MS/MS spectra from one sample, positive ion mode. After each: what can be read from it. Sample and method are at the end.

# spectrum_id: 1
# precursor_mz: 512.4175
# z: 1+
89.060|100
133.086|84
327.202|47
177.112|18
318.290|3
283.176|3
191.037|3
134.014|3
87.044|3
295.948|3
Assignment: Ion C26H58NO8+, likely [M+NH4]+ of C26H54O8; structure open. Class: Organooxygen compounds. Confidence 0.96. Retention 325 s.
Peak assignments: 327.202 C14H31O8+; 177.112 C8H17O4+; 133.086 C6H13O3+; 89.060 C4H9O2+
Structure candidates for C26H54O8 [M+NH4]+, most likely first: Dodecylheptaglycol, CCCCCCCCCCCCOCCOCCOCCOCCOCCOCCOCCO (30%); CCCCCCCCCCC(C)OCCOCCOCCOCCOCCOCCOCCO (in silico) (5%); something else (65%)

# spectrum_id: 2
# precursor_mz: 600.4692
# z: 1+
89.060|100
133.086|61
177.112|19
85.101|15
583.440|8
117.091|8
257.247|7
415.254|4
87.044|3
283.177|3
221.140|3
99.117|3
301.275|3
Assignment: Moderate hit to Polidocanol, C(COCCOCCO)OCCOCCOCCOCCOCCOCCOCCCCCCCCCCCC; C30H62O10 as [M+NH4]+. The formula is firmer than the structure. The spectrum does not place double bonds or branches. Belongs to Organic oxygen compounds / Organooxygen compounds. Retention 326 s.
Peak assignments: 415.254 C18H39O10+; 257.247 C16H33O2+; 177.112 C8H17O4+; 133.086 C6H13O3+; 117.091 C6H13O2+; 99.117 C7H15+; 89.060 C4H9O2+; 87.044 C4H7O2+; 85.101 C6H13+

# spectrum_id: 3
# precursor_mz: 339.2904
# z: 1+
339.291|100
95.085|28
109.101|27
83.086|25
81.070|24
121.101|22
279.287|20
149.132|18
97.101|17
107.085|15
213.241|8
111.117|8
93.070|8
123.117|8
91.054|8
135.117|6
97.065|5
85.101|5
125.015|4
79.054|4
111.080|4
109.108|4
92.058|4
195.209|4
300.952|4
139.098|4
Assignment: The ion is C21H39O3+. Class: Glycerolipids. May be an in-source fragment. Confidence 1.00. Retention 327 s.
Peak assignments: 339.291 precursor; 149.132 C11H17+; 135.117 C10H15+; 123.117 C9H15+; 121.101 C9H13+; 111.117 C8H15+; 111.080 C7H11O+; 109.101 C8H13+; 107.085 C8H11+; 97.101 C7H13+; 97.065 C6H9O+; 95.085 C7H11+; 93.070 C7H9+; 91.054 C7H7+; 85.101 C6H13+; 83.086 C6H11+; 81.070 C6H9+; 79.054 C6H7+

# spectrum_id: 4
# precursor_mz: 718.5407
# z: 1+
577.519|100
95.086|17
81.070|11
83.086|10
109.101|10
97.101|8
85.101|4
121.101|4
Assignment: Level 3: PE 34:1 | C39H76NO8P | [M+H]+. Retention 327 s.
Peak assignments: 577.519 C37H69O4+; 109.101 C8H13+; 97.101 C7H13+; 95.086 C7H11+; 85.101 C6H13+; 83.086 C6H11+; 81.070 C6H9+

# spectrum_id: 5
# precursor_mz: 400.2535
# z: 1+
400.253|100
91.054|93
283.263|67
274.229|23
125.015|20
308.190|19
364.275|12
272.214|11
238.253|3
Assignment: Unassigned. Retention 328 s.

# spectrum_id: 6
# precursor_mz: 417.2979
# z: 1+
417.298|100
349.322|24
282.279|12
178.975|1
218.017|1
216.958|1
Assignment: Unassigned. Retention 328 s.

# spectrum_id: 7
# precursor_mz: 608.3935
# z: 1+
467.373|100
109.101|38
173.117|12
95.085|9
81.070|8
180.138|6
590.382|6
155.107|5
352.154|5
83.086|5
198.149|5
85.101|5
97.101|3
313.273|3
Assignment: The ion is C30H59NO9P+. Class: Glycerophospholipids. Confidence 0.99. Retention 329 s.
Peak assignments: 590.382 C30H57NO8P+ (loss of H2O); 467.373 C28H51O5+; 198.149 C11H20NO2+; 180.138 C11H18NO+; 173.117 C9H17O3+; 155.107 C9H15O2+; 109.101 C8H13+; 95.085 C7H11+; 85.101 C6H13+; 83.086 C6H11+; 81.070 C6H9+

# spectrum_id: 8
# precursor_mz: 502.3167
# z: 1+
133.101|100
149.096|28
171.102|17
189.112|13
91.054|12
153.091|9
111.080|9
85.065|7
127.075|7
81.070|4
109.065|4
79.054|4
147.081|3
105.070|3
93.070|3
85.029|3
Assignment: Level 3: C29H40O6 | [M+NH4]+ | CCCc1ccc(C2OC(C(O)CO)C3OC(c4ccc(CCC)cc4)OC(CCC)C3O2)cc1 or isomer. Class: Benzenoids / Benzene and substituted derivatives. Retention 330 s.
Peak assignments: 189.112 C9H17O4+; 171.102 C9H15O3+; 153.091 C9H13O2+; 149.096 C10H13O+; 147.081 C10H11O+; 133.101 C10H13+; 109.065 C7H9O+; 105.070 C8H9+; 91.054 C7H7+; 85.065 C5H9O+; 79.054 C6H7+

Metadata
Sample origin: Cucumis melo
Mass spectrometer: Q Exactive
Preparation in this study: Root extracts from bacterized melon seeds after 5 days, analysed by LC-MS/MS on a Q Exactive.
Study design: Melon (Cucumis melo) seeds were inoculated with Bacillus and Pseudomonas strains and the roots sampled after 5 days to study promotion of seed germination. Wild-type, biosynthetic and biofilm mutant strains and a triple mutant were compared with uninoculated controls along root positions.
Material: seed root
Time: 5 days
Treatment: uninoculated control
Setting: root position: extremo
Project: Bacterized roots 3
